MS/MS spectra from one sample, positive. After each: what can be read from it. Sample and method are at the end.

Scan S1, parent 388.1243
strong (>30%): 353.0874 [C16H17O9+ loss of H2O + NH3] 335.0766 [C16H15O8+ loss of 2 H2O + NH3] 307.0818 [C15H15O7+ loss of CH7NO3] 371.0987 [C16H19O10+ loss of NH3] 289.0710 [C15H13O6+ loss of CH9NO4] 325.0925 [C15H17O8+ loss of CH5NO2] 353.0492
medium (5-30%): 335.1136 317.0660 [C16H13O7+ loss of H9NO3] 307.0450 [C14H11O8+ loss of C2H11NO2] 335.0396 261.0762 [C14H13O5+ loss of C2H9NO5] 325.0559 [C14H13O9+ loss of C2H9NO] 353.1242 217.0861 [C13H13O3+ loss of C3H9NO7] 279.0865 [C14H15O6+ loss of C2H7NO4] 245.0803 [C14H13O4+ loss of C2H9NO6] 289.1068
Assignment: Likely formula C16H18O10 ([M+NH4]+, ion C16H22NO10+). Confidence 0.95. tR 147 s.

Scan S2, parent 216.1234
strong (>30%): 216.1224 [precursor]
medium (5-30%): 198.1122 [C10H16NO3+ loss of H2O] 116.1072 [C6H14NO+ loss of C4H4O3] 98.0967 [C6H12N+ loss of C4H6O4] 198.0757 170.0810 [C8H12NO3+ loss of C2H6O] 101.0600 [C5H9O2+ loss of C5H9NO2] 158.1176 [C8H16NO2+ loss of C2H2O2] 101.0236 [C4H5O3+ loss of C6H13NO] 142.0865 [C7H12NO2+ loss of C3H6O2]
weak (<5%): 140.0704 [C7H10NO2+ loss of C3H8O2] 156.1383 86.0601 [C4H8NO+ loss of C6H10O3] 170.1173 [C9H16NO2+ loss of CH2O2] 156.1017 [C8H14NO2+ loss of C2H4O2] 152.0702 [C8H10NO2+ loss of C2H8O2] 139.0753 [C8H11O2+ loss of C2H7NO2] 180.0646
Assignment: Composition C10H18NO4+; not identified further. Confidence 1.00. tR 148 s.

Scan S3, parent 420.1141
strong (>30%): 339.0711 [C15H15O9+ loss of CH7NO3] 367.0659 [C16H15O10+ loss of 2 H2O + NH3] 385.0728 321.0605 [C15H13O8+ loss of CH9NO4] 367.1033 321.0979 349.0549 [C16H13O9+ loss of H9NO3] 349.0926 71.0856 [C5H11+] 293.0663 [C14H13O7+ loss of C2H9NO5] 385.1227 303.0507 [C15H11O7+ loss of CH11NO5] 339.1086 303.0872 357.0816 [C15H17O10+ loss of CH5NO2]
medium (5-30%): 149.0233 [C8H5O3+] 277.0707 [C14H13O6+ loss of C2H9NO6] 275.0555 [C14H11O6+ loss of C2H11NO6]
Assignment: Likely formula C16H18O12 ([M+NH4]+, ion C16H22NO12+). Confidence 0.97. tR 150 s.

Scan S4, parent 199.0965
strong (>30%): 139.0752 [C8H11O2+ loss of C2H4O2] 111.0806 [C7H11O+ loss of C3H4O3] 153.0909 [C9H13O2+ loss of CH2O2] 97.0650 [C6H9O+ loss of C4H6O3] 181.0855 [C10H13O3+ loss of H2O] 135.0803 [C9H11O+ loss of CH2O2 + H2O]
medium (5-30%): 121.0648 [C8H9O+ loss of C2H6O3] 107.0858 [C8H11+ loss of C2H4O4] 125.0961 [C8H13O+ loss of C2H2O3] 109.1014 [C8H13+ loss of C2H2O4] 199.0951 [precursor] 93.0701 [C7H9+ loss of C3H6O4] 137.0959 [C9H13O+ loss of CH2O3] 163.0752 [C10H11O2+ loss of 2 H2O] 125.0597 153.0551 109.0650 [C7H9O+ loss of C3H6O3] 67.0542 [C5H7+ loss of C5H8O4]
Assignment: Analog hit: Hydroxyphenyllactic acid | O=C(O)C(O)Cc1ccc(O)cc1 | [M+H]+ | delta +16.0313 | +CH4. That gives C10H14O4 ([M+H]+). The formula is firmer than the structure. tR 153 s.

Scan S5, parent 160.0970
strong (>30%): 98.0967 [C6H12N+ loss of CH2O3] 142.0863 [C7H12NO2+ loss of H2O]
medium (5-30%): 160.0968 [precursor]
weak (<5%): 70.0651 56.0497 81.0700 116.1071 125.0597 114.0916
Assignment: Likely formula C7H13NO3 ([M+H]+, ion C7H14NO3+). Confidence 0.93. tR 155 s.
Ranked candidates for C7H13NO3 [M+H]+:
  7-amino-3-oxoheptanoic acid, NCCCCC(=O)CC(=O)O 0.10
  something else 0.90

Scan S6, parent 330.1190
strong (>30%): 295.0818 [C14H15O7+ loss of H2O + NH3] 101.0600 [C5H9O2+] 313.0923 [C14H17O8+ loss of NH3] 249.0756 [C13H13O5+ loss of CH7NO3] 295.1181 277.0714 [C14H13O6+ loss of 2 H2O + NH3] 267.0869 [C13H15O6+ loss of CH5NO2]
medium (5-30%): 277.1076 312.1086 [C14H18NO7+ loss of H2O] 313.1295 231.0661 [C13H11O4+ loss of CH9NO4] 249.1124 231.1019 203.0700 [C12H11O3+ loss of C2H9NO5] 205.0865 [C12H13O3+ loss of C2H7NO5] 295.0461 294.0992 [C14H16NO6+ loss of 2 H2O] 221.0806 [C12H13O4+ loss of C2H7NO4]
Assignment: Composition C14H20NO8+; not identified further. Confidence 0.97. tR 156 s.

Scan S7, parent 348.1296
strong (>30%): 313.0921 [C14H17O8+ loss of H2O + NH3] 295.0817 [C14H15O7+ loss of 2 H2O + NH3] 267.0867 [C13H15O6+ loss of CH7NO3] 249.0757 [C13H13O5+ loss of CH9NO4] 285.0969 [C13H17O7+ loss of CH5NO2] 331.1024 [C14H19O9+ loss of NH3] 313.0555 295.1179
medium (5-30%): 221.0809 [C12H13O4+ loss of C2H9NO5] 277.0715 [C14H13O6+ loss of H9NO3] 313.1285 239.0912 [C12H15O5+ loss of C2H7NO4] 207.0650 [C11H11O4+ loss of C3H11NO5] 205.0856 [C12H13O3+ loss of C2H9NO6] 267.0509 [C12H11O7+ loss of C2H11NO2] 225.0757 [C11H13O5+ loss of C3H9NO4] 203.0694 [C12H11O3+ loss of C2H11NO6] 277.1068
Assignment: Likely formula C14H18O9 ([M+NH4]+, ion C14H22NO9+). Confidence 0.98. tR 159 s.

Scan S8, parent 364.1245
strong (>30%): 329.0870 [C14H17O9+ loss of H2O + NH3] 311.0764 [C14H15O8+ loss of 2 H2O + NH3] 283.0816 [C13H15O7+ loss of CH7NO3] 215.0912 [C10H15O5+ loss of C4H7NO5] 265.0708 [C13H13O6+ loss of CH9NO4] 293.0657 [C14H13O7+ loss of H9NO3] 301.0916 [C13H17O8+ loss of CH5NO2] 311.1125 157.0496 [C7H9O4+] 237.0757 [C12H13O5+ loss of C2H9NO5]
medium (5-30%): 329.1229 221.0815 [C12H13O4+ loss of C2H9NO6] 169.0858 [C9H13O3+ loss of C5H9NO7] 247.0600 [C13H11O5+ loss of CH11NO5] 293.1019 129.0547 [C6H9O3+] 255.0865 [C12H15O6+ loss of C2H7NO4] 223.0601 [C11H11O5+ loss of C3H11NO5]
Assignment: Likely formula C14H18O10 ([M+NH4]+, ion C14H22NO10+). Confidence 0.93. tR 159 s.

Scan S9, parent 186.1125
strong (>30%): 98.0967 [C6H12N+ loss of C3H4O3] 168.1019 [C9H14NO2+ loss of H2O] 116.1072 [C6H14NO+ loss of C3H2O2] 186.1124 [precursor] 86.0602 [C4H8NO+ loss of C5H8O2] 140.1069 [C8H14NO+ loss of CH2O2]
medium (5-30%): 158.1175 [C8H16NO2+ loss of CO] 168.0649 58.0653 [C3H8N+ loss of C6H8O3] 168.1382 81.0699 [C6H9+ loss of C3H7NO3]
weak (<5%): 140.0703 [C7H10NO2+ loss of C2H6O] 126.0914 [C7H12NO+ loss of C2H4O2] 101.0599 [C5H9O2+ loss of C4H7NO] 126.0549 83.0492 128.0705 112.0757
Assignment: Composition C9H16NO3+; not identified further. Confidence 0.99. tR 160 s.

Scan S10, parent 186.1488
strong (>30%): 168.1382 [C10H18NO+ loss of H2O] 186.1486 [precursor]
medium (5-30%): 168.1018
weak (<5%): 140.1432 [C9H18N+ loss of CH2O2] 168.0646 140.1068 98.0967 97.0651 140.0699 126.0915 98.0603 112.0762 96.0810 150.1275 86.0602 81.0700 123.0804 110.0604
Assignment: Likely formula C10H19NO2 ([M+H]+, ion C10H20NO2+). Confidence 0.78. tR 165 s.

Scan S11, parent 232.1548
strong (>30%): 99.0443 [C5H7O2+ loss of C6H15NO2] 134.1175 [C6H16NO2+ loss of C5H6O2] 116.1072 [C6H14NO+ loss of C5H8O3] 214.1437 [C11H20NO3+ loss of H2O] 98.0967 [C6H12N+ loss of C5H10O4] 232.1546 [precursor]
medium (5-30%): 101.0601 [C5H9O2+ loss of C6H13NO2] 170.0811 [C8H12NO3+ loss of C3H10O] 197.0807 71.0492 [C4H7O+ loss of C7H15NO3] 151.0754 [C9H11O2+ loss of C2H11NO2]
weak (<5%): 215.0918 157.0861 109.0649 214.1081 179.0699 169.0858 81.0699
Assignment: Composition C11H22NO4+; not identified further. Confidence 1.00. tR 165 s.

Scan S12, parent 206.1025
strong (>30%): 161.0808 [C7H13O4+ loss of CH3NO] 125.0597 [C7H9O2+ loss of CH7NO3] 171.0650 [C8H11O4+ loss of H2O + NH3] 143.0703 [C7H11O3+ loss of CH5NO2] 147.0804 189.0756 [C8H13O5+ loss of NH3] 103.0393 [C4H7O3+ loss of C4H9NO2] 111.0442 [C6H7O2+ loss of C2H9NO3]
medium (5-30%): 153.0545 [C8H9O3+ loss of 2 H2O + NH3] 101.0601 [C5H9O2+ loss of C3H7NO3] 55.0545 [C4H7+ loss of C4H9NO5] 188.1066 119.0858 83.0492 [C5H7O+ loss of C3H9NO4] 58.0653 135.0440 [C8H7O2+ loss of H9NO3] 178.0851 171.1006
Assignment: Likely formula C8H12O5 ([M+NH4]+, ion C8H16NO5+). Confidence 0.94. tR 169 s.

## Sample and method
Source given for the study: Cyanobacteria
Acquired on: Q Exactive
Preparation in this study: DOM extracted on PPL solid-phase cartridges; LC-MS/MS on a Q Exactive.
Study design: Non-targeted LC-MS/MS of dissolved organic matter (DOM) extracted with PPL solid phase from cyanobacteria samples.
Extract: PPL solid phase extraction
Material: dissolved organic matter PPL extract
Title: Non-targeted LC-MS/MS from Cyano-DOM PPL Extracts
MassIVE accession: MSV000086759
